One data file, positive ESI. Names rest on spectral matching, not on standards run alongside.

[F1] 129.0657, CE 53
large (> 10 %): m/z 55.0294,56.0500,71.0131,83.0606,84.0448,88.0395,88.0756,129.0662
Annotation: C5H9N2O2+; most likely C5H8N2O2 as [M+H]+. No structure assigned. Likely class: Carboxylic acids and derivatives. Elutes at 316 s.
Ranked candidates for C5H8N2O2 [M+H]+: 1,2,5,6-tetrahydropyrimidine-6-carboxylic acid, O=C(O)C1CC=NCN1, p=0.08; 2-methyl-4,5-dihydro-1H-imidazole-5-carboxylic acid, CC1=NCC(C(=O)O)N1, p=0.06; other, p=0.86
Peak assignments: 129.0662 precursor; 88.0395 C3H6NO2+ (C2H3N lost); 84.0448 C4H6NO+ (CH3NO lost); 83.0606 C4H7N2+ (CH2O2 lost); 71.0131 C3H3O2+ (C2H6N2 lost); 56.0500 C3H6N+ (C2H3NO2 lost); 55.0294 C2H3N2+ (C3H6O2 lost)

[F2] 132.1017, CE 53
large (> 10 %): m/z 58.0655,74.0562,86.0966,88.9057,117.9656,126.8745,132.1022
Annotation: Ion formula C6H14NO2+; adduct and structure open. Elutes at 325 s.
Ranked candidates for C6H13NO2 [M+H]+: [methyl(propan-2-yl)amino]methyl formate, CC(C)N(C)COC=O, p=0.10; Isoleucine, CCC(C)C(N)C(=O)O, p=0.05; N,N-Diethylglycine, CCN(CC)CC(=O)O, p=0.04; other, p=0.81
Peak assignments: 132.1022 precursor; 86.0966 C5H12N+ (CH2O2 lost); 58.0655 C3H8N+ (C3H6O2 lost)

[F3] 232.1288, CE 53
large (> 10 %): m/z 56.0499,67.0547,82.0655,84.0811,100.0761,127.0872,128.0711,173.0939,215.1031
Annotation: C9H18N3O4+; most likely C9H17N3O4 as [M+H]+. No structure assigned. Likely class: Carboxylic acids and derivatives. Elutes at 325 s.
Ranked candidates for C9H17N3O4 [M+H]+: N-acetylhomocitrulline, CC(=O)NC(CCCCNC(N)=O)C(=O)O, p=0.48; other, p=0.52
Peak assignments: 215.1031 C9H15N2O4+ (NH3 lost); 128.0711 C6H10NO2+; 127.0872 C6H11N2O+; 100.0761 C5H10NO+; 84.0811 C5H10N+; 82.0655 C5H8N+; 67.0547 C5H7+; 56.0499 C3H6N+

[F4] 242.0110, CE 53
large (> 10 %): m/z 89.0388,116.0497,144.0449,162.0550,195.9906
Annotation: C9H8NO5S+; most likely C9H7NO5S as [M+H]+. No structure assigned. Elutes at 329 s.
Ranked candidates for C9H7NO5S [M+H]+: 2,8-Quinolinediol 2-sulfate, O=S(=O)(O)Oc1ccc2cccc(O)c2n1, p=0.07; O=S(=O)(O)Oc1cc(O)c2ccccc2n1 (in silico), p=0.04; other, p=0.89
Peak assignments: 162.0550 C9H8NO2+ (SO3 lost); 144.0449 C9H6NO+ (H2O4S lost); 116.0497 C8H6N+; 89.0388 C7H5+

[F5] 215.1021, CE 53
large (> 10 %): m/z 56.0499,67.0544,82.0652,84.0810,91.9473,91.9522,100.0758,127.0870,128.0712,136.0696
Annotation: Ion formula C9H15N2O4+; adduct and structure open. Likely class: Carboxylic acids and derivatives. Elutes at 329 s.
Peak assignments: 128.0712 C6H10NO2+ (C3H5NO2 lost); 127.0870 C6H11N2O+ (C3H4O3 lost); 100.0758 C5H10NO+; 84.0810 C5H10N+; 82.0652 C5H8N+; 67.0544 C5H7+; 56.0499 C3H6N+

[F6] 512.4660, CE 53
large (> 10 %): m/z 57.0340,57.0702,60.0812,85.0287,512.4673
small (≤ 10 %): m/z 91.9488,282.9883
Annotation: Ion formula C31H62NO4+; adduct and structure open. Likely class: Fatty Acyls. Elutes at 329 s.
Peak assignments: 512.4673 precursor; 85.0287 C4H5O2+; 60.0812 C3H10N+; 57.0702 C4H9+; 57.0340 C3H5O+

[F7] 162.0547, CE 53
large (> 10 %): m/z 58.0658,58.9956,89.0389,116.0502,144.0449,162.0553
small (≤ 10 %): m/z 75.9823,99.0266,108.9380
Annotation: Ion formula C9H8NO2+; adduct and structure open. Elutes at 332 s.
Peak assignments: 162.0553 precursor; 144.0449 C9H6NO+ (H2O lost); 116.0502 C8H6N+ (CH2O2 lost); 89.0389 C7H5+ (C2H3NO2 lost)

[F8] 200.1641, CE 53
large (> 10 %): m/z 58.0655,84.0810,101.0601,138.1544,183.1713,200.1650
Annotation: Ion formula C11H22NO2+; adduct and structure open. Elutes at 332 s.
Peak assignments: 200.1650 precursor; 101.0601 C5H9O2+ (C6H13N lost); 84.0810 C5H10N+; 58.0655 C3H8N+

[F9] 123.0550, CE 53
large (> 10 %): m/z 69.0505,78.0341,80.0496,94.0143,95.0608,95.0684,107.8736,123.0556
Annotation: C6H7N2O+; most likely C6H6N2O as [M+H]+. No structure assigned. Elutes at 333 s.
Ranked candidates for C6H6N2O [M+H]+: Nicotinamide, NC(=O)c1cccnc1, p=0.19; Isonicotinamide, NC(=O)c1ccncc1, p=0.13; other, p=0.68
Peak assignments: 123.0556 precursor; 95.0608 C5H7N2+ (CO lost); 80.0496 C5H6N+ (HNCO lost); 78.0341 C5H4N+ (CH3NO lost)

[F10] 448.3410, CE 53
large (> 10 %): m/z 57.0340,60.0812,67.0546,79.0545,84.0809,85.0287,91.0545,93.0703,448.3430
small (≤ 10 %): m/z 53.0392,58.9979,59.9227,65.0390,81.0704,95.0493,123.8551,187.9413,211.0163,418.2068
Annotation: Tentative: CAR 20:4 (C27H45NO4, [M+H]+). (acylcarnitine). Elutes at 335 s.
Peak assignments: 448.3430 precursor; 93.0703 C7H9+; 91.0545 C7H7+; 85.0287 C4H5O2+; 84.0809 C5H10N+; 81.0704 C6H9+; 79.0545 C6H7+; 67.0546 C5H7+; 60.0812 C3H10N+; 57.0340 C3H5O+

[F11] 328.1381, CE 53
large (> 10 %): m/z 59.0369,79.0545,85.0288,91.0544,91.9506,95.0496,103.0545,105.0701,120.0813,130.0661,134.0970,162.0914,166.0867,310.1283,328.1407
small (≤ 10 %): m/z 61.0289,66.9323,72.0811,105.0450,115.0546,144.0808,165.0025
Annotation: C15H22NO7+; most likely C15H21NO7 as [M+H]+. No structure assigned. Elutes at 338 s.
Ranked candidates for C15H21NO7 [M+H]+: O=CC(NC(Cc1ccccc1)C(=O)O)C(O)C(O)C(O)CO, p=0.13; O=C(O)C(Cc1ccccc1)NC1OC(CO)C(O)C(O)C1O (in silico), p=0.05; other, p=0.82
Peak assignments: 328.1407 precursor; 166.0867 C9H12NO2+; 165.0025 C4H5O7+; 162.0914 C10H12NO+; 144.0808 C10H10N+; 134.0970 C9H12N+; 130.0661 C9H8N+; 120.0813 C8H10N+; 115.0546 C9H7+; 105.0701 C8H9+; 103.0545 C8H7+; 95.0496 C6H7O+; 91.0544 C7H7+; 85.0288 C4H5O2+; 79.0545 C6H7+; 72.0811 C4H10N+; 61.0289 C2H5O2+

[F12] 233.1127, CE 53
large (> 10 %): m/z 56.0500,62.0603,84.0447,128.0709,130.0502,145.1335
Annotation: C9H17N2O5+; most likely C9H16N2O5 as [M+H]+. No structure assigned. Likely class: Carboxylic acids and derivatives. Elutes at 339 s.
Ranked candidates for C9H16N2O5 [M+H]+: 2-acetamido-5-(2-hydroxyethylamino)-5-oxopentanoic acid, CC(=O)NC(CCC(=O)NCCO)C(=O)O (in silico), p=0.16; other, p=0.84
Peak assignments: 145.1335 C7H17N2O+ (C2O4 lost); 130.0502 C5H8NO3+; 128.0709 C6H10NO2+; 84.0447 C4H6NO+; 62.0603 C2H8NO+; 56.0500 C3H6N+

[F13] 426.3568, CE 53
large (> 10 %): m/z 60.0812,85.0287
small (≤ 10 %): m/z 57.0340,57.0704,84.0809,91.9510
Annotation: C25H47NO4, seen as [M+H]+: CAR 18:1. Class: acylcarnitine. Elutes at 342 s.
Peak assignments: 85.0287 C4H5O2+; 60.0812 C3H10N+; 57.0704 C4H9+; 57.0340 C3H5O+

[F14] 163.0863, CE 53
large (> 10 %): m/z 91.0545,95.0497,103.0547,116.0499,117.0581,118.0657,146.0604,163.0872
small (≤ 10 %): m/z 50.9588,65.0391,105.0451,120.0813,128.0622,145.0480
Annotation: Ion formula C9H11N2O+; adduct and structure open. Elutes at 342 s.
Peak assignments: 163.0872 precursor; 146.0604 C9H8NO+ (NH3 lost); 120.0813 C8H10N+ (HNCO lost); 118.0657 C8H8N+ (CH3NO lost); 117.0581 C8H7N+•; 116.0499 C8H6N+ (CH5NO lost); 105.0451 C6H5N2+ (C3H6O lost); 103.0547 C8H7+ (CH4N2O lost); 95.0497 C6H7O+ (C3H4N2 lost); 91.0545 C7H7+ (C2H4N2O lost); 65.0391 C5H5+ (C4H6N2O lost)

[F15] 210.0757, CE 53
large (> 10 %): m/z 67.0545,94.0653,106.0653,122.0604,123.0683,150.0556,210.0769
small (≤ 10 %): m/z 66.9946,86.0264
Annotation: Ion formula C10H12NO4+; adduct and structure open. Likely class: Pyridines and derivatives. Elutes at 342 s.
Peak assignments: 210.0769 precursor; 150.0556 C8H8NO2+ (C2H4O2 lost); 123.0683 C7H9NO+•; 122.0604 C7H8NO+ (C3H4O3 lost); 106.0653 C7H8N+; 94.0653 C6H8N+; 67.0545 C5H7+

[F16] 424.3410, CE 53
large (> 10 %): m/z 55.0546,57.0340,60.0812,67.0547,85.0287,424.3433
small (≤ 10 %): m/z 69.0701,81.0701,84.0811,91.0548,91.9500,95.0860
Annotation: Ion formula C25H46NO4+; adduct and structure open. Likely class: Fatty Acyls. Elutes at 345 s.
Peak assignments: 424.3433 precursor; 91.0548 C7H7+; 85.0287 C4H5O2+; 84.0811 C5H10N+; 81.0701 C6H9+; 69.0701 C5H9+; 67.0547 C5H7+; 60.0812 C3H10N+; 57.0340 C3H5O+; 55.0546 C4H7+

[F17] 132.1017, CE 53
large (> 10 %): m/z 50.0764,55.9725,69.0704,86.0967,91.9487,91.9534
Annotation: C6H14NO2+; most likely C6H13NO2 as [M+H]+. No structure assigned. Likely class: Carboxylic acids and derivatives. Elutes at 348 s.
Ranked candidates for C6H13NO2 [M+H]+: Isoleucine, CCC(C)C(N)C(=O)O, p=0.08; Leucine, CC(C)CC(N)C(=O)O, p=0.08; Norleucine, CCCCC(N)C(=O)O, p=0.07; other, p=0.77
Peak assignments: 86.0967 C5H12N+ (CH2O2 lost); 69.0704 C5H9+ (CH5NO2 lost)

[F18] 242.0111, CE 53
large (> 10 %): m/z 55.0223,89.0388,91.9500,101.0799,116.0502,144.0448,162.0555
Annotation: C9H8NO5S+; most likely C9H7NO5S as [M+H]+. No structure assigned. Elutes at 352 s.
Ranked candidates for C9H7NO5S [M+H]+: 2,8-Quinolinediol 2-sulfate, O=S(=O)(O)Oc1ccc2cccc(O)c2n1, p=0.07; O=S(=O)(O)Oc1cc(O)c2ccccc2n1 (in silico), p=0.04; other, p=0.89
Peak assignments: 162.0555 C9H8NO2+ (SO3 lost); 144.0448 C9H6NO+ (H2O4S lost); 116.0502 C8H6N+; 89.0388 C7H5+

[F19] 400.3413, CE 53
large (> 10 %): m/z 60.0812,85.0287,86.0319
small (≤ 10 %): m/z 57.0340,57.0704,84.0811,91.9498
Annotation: Ion formula C23H46NO4+; adduct and structure open. Likely class: Fatty Acyls. Elutes at 352 s.
Peak assignments: 85.0287 C4H5O2+; 84.0811 C5H10N+; 60.0812 C3H10N+; 57.0340 C3H5O+

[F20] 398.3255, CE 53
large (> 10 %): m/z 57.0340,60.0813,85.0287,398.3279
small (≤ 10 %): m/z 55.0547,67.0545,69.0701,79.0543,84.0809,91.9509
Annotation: Ion formula C23H44NO4+; adduct and structure open. Likely class: Fatty Acyls. Elutes at 352 s.
Peak assignments: 398.3279 precursor; 85.0287 C4H5O2+; 84.0809 C5H10N+; 69.0701 C5H9+; 67.0545 C5H7+; 60.0813 C3H10N+; 57.0340 C3H5O+; 55.0547 C4H7+

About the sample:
Organism or sample type: Rattus norvegicus
Instrument: Thermo Q Exactive Orbitrap
Dose: 15 mg/kg/day
Time: 3 weeks treatment
Material: serum
Treatment: fluoxetine
Health: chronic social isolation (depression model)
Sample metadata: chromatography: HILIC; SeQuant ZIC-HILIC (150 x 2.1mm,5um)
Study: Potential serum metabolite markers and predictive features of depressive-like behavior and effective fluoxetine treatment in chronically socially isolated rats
